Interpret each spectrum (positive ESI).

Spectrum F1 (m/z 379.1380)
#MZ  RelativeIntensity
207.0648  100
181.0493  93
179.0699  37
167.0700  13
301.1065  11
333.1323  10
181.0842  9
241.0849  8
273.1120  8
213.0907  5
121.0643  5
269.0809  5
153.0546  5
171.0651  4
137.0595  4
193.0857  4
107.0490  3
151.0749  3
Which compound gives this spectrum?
Composition C19H23O8+; not identified further. Estimated probability 1.00. It comes off at 2.9 min.

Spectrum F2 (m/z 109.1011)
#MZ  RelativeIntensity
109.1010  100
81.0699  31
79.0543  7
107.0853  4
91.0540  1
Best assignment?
Composition C8H13+; not identified further. Estimated probability 1.00. It comes off at 2.9 min.

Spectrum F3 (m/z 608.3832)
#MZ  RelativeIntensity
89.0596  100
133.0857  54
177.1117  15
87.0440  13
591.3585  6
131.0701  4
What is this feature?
Tentative: HO-PEG13-OH (C26H54O14, [M+NH4]+), OCCOCCOCCOCCOCCOCCOCCOCCOCCOCCOCCOCCOCCO, or a close isomer. It comes off at 2.9 min.

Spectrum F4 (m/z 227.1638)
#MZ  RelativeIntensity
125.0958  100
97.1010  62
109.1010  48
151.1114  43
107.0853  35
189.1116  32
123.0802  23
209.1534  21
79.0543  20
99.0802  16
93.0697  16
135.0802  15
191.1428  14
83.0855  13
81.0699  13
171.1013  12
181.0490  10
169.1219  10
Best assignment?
Composition C13H23O3+; not identified further. Estimated probability 1.00. It comes off at 2.9 min.

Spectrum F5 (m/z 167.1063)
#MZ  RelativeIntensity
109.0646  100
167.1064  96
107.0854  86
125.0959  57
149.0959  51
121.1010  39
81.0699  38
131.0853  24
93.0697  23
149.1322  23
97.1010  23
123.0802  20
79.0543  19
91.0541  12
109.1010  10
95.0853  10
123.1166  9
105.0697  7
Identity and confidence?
Composition C10H15O2+; not identified further. Estimated probability 1.00. It comes off at 2.9 min.

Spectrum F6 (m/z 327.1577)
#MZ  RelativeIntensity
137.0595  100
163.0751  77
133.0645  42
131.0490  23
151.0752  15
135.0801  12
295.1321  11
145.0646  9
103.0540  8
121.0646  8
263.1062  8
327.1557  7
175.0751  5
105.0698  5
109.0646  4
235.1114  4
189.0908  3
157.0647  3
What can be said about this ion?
Composition C20H23O4+; not identified further. Estimated probability 1.00. It comes off at 3.0 min.
Structure candidates, most likely first: Secoisolariciresinol, COc1cc(CC(CO)C(CO)Cc2ccc(O)c(OC)c2)ccc1O as [M+H-2H2O]+, p=0.30 | COc1ccc2c(c1)CC(C1COc3ccc(OC)cc3C1)CO2 as [M+H]+, p=0.03 | something else, p=0.67

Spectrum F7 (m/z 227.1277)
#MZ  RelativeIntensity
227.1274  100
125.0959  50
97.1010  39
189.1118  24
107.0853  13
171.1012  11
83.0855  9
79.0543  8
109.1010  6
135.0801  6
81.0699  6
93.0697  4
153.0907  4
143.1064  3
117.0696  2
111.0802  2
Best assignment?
Composition C12H19O4+; not identified further. Estimated probability 1.00. It comes off at 3.0 min.

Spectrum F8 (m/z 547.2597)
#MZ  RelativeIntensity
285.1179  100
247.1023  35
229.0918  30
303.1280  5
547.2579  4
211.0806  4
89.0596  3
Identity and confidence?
No annotation. It comes off at 3.0 min.

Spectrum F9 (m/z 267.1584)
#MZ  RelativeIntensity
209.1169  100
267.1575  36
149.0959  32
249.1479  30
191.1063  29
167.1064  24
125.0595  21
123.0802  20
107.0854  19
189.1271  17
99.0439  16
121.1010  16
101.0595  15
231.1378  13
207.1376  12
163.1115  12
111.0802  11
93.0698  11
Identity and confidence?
Composition C15H23O4+; not identified further. Estimated probability 1.00. It comes off at 3.0 min.

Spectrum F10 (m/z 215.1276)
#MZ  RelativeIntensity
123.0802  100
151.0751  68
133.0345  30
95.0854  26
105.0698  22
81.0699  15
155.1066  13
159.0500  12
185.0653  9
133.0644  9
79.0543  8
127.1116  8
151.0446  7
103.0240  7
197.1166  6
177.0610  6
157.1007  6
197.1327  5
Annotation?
Ion C11H19O4+, likely [M+H]+ of C11H18O4; structure open. Estimated probability 0.90. It comes off at 3.0 min.

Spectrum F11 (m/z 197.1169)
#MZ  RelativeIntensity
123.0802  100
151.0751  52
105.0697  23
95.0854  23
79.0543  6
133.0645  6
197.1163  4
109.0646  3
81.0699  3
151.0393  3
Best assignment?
Composition C11H17O3+; not identified further. Estimated probability 1.00. It comes off at 3.0 min.

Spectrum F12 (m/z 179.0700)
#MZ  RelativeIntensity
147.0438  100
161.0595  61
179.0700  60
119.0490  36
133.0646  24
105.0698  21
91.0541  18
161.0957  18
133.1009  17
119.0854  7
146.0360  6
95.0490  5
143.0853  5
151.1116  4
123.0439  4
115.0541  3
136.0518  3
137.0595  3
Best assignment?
Neutral formula C10H10O3 ([M+H]+); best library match Coniferyl aldehyde, SMILES COc1cc(C=CC=O)ccc1O. (Benzenoids / Phenols). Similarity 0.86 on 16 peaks. It comes off at 3.0 min.

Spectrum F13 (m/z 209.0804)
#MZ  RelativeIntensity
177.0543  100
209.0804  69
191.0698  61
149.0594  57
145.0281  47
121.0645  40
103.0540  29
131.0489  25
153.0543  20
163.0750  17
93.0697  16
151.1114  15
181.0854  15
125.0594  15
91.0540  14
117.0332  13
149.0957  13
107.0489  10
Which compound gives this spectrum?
Formula C11H12O4, ion [M+H]+. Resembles Sinapaldehyde (Oc1c(OC)cc(C=CC=O)cc1OC) but not peak for peak; possibly an isomer. Compound class: Benzenoids > Phenols. It comes off at 3.1 min.

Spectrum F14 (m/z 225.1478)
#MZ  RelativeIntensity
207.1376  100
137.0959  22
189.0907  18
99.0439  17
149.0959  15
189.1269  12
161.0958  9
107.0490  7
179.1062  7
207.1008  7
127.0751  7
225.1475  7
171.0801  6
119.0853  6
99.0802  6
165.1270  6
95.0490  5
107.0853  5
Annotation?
Ion C13H21O3+, likely [M+H]+ of C13H20O3; structure open. Estimated probability 0.93. It comes off at 3.1 min.

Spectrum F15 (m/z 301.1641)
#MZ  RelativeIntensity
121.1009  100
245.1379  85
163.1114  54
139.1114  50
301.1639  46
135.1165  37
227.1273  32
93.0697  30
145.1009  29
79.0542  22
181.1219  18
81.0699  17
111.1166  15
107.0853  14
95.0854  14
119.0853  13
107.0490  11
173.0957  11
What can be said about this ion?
Composition C15H25O6+; not identified further. Estimated probability 0.99. It comes off at 3.1 min.

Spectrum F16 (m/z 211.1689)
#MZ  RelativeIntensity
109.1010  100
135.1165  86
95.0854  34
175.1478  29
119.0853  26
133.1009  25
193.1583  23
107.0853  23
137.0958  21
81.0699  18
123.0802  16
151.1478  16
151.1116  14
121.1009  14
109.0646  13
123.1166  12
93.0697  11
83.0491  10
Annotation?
Composition C13H23O2+; not identified further. Estimated probability 1.00. It comes off at 3.1 min.

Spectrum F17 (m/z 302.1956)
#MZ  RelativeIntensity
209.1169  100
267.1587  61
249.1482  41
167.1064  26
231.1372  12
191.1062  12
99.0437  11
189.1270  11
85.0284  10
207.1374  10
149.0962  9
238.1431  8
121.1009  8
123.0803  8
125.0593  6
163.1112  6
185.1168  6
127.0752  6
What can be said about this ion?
Composition C15H28NO5+; not identified further. Estimated probability 1.00. It comes off at 3.1 min.

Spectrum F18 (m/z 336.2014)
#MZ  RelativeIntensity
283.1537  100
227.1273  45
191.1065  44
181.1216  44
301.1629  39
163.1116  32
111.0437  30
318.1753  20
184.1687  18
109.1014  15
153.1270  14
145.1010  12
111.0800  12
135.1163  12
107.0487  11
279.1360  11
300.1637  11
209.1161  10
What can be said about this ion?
Ion C15H30NO7+, likely [M+NH4]+ of C15H26O7; structure open. Estimated probability 0.92. It comes off at 3.2 min.

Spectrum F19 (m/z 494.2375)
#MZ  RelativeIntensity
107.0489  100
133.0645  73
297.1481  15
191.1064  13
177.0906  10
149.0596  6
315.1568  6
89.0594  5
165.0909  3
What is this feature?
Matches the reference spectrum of 1,7-bis(4-hydroxyphenyl)-5-[(2R,3R,4S,5S,6R)-3,4,5-trihydroxy-6-(hydroxymethyl)oxan-2-yl]oxyheptan-3-one. Formula C25H32O9, ion [M+NH4]+, structure O=C(CCc1ccc(O)cc1)CC(CCc1ccc(O)cc1)OC1OC(CO)C(O)C(O)C1O. Stereochemistry is not determined. Belongs to Phenylpropanoids and polyketides > Diarylheptanoids. It comes off at 3.2 min.

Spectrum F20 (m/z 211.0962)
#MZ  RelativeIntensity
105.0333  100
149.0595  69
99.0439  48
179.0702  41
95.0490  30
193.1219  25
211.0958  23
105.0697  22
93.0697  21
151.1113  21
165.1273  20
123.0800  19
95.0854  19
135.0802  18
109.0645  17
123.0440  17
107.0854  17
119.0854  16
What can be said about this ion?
Composition C11H15O4+; not identified further. Likely class: Benzene and substituted derivatives. Estimated probability 1.00. It comes off at 3.3 min.

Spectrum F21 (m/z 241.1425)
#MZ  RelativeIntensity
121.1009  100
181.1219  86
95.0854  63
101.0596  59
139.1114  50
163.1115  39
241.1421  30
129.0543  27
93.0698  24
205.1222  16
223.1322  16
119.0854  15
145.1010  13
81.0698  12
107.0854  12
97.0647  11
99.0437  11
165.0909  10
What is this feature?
Composition C13H21O4+; not identified further. Estimated probability 0.99. It comes off at 3.3 min.

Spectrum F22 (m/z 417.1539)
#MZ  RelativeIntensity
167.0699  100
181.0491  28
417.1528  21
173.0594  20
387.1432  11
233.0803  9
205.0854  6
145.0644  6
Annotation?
Composition C22H25O8+; not identified further. Likely class: Furanoid lignans. Estimated probability 0.99. It comes off at 3.3 min.

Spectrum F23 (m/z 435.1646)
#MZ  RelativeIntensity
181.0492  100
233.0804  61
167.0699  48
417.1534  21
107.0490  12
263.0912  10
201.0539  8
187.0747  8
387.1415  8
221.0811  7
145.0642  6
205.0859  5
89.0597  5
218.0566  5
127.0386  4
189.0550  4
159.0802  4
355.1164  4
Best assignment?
Ion C22H27O9+, likely [M+H]+ of C22H26O9; structure open. Likely class: Furanoid lignans. Estimated probability 0.98. It comes off at 3.3 min.
Structure candidates for C22H26O9 [M+H]+, most likely first: Ciwujiatone, COc1cc(C(=O)C2COC(c3cc(OC)c(O)c(OC)c3)C2CO)cc(OC)c1O, p=0.45 | COc1cc(C2OCC3C2COC3(O)c2cc(OC)c(O)c(OC)c2)cc(OC)c1O (in silico), p=0.03 | something else, p=0.52

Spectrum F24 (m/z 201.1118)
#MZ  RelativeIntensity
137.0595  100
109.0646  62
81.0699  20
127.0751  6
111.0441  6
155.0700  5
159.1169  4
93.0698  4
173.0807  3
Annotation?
Composition C10H17O4+; not identified further. Estimated probability 1.00. It comes off at 3.3 min.

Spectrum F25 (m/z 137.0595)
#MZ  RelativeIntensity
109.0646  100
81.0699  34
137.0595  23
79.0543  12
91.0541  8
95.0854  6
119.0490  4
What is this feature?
Composition C8H9O2+; not identified further. Estimated probability 1.00. It comes off at 3.3 min.

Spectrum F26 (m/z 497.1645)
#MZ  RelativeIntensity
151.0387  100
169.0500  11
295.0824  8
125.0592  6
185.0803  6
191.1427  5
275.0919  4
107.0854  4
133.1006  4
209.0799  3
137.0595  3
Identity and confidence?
Ion C23H29O12+, likely [M+H]+ of C23H28O12; structure open. Likely class: Tannins. Estimated probability 0.95. It comes off at 3.3 min.
Structure candidates for C23H28O12 [M+H]+, most likely first: COc1cc(C(=O)OCC2OC(Oc3cc(OC)c(OC)c(OC)c3)C(O)C(O)C2O)ccc1O, p=0.52 | something else, p=0.48

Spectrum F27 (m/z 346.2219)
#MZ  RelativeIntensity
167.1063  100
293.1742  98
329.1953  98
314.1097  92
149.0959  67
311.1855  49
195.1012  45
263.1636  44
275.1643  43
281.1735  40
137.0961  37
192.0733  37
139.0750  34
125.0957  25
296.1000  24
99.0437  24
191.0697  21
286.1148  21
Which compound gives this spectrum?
Ion C17H32NO6+, likely [M+NH4]+ of C17H28O6; structure open. Estimated probability 0.95. It comes off at 3.3 min.

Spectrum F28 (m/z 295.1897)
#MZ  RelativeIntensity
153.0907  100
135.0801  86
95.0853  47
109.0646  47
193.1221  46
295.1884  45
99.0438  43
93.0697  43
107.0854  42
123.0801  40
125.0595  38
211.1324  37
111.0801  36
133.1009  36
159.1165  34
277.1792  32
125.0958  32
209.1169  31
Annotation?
Ion C17H27O4+, likely [M+H]+ of C17H26O4; structure open. Estimated probability 0.83. It comes off at 3.3 min.

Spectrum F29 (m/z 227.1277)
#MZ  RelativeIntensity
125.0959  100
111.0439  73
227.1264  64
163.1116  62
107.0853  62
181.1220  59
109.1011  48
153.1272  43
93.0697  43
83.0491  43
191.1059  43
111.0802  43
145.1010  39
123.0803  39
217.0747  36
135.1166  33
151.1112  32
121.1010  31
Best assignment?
Composition C12H19O4+; not identified further. Estimated probability 1.00. It comes off at 3.4 min.

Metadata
Organism listed for the study: Homo sapiens
Acquired on: Q Exactive
Study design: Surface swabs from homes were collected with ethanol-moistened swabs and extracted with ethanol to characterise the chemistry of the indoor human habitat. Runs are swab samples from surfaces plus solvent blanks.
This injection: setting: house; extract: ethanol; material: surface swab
Title: Homechem LCMS data
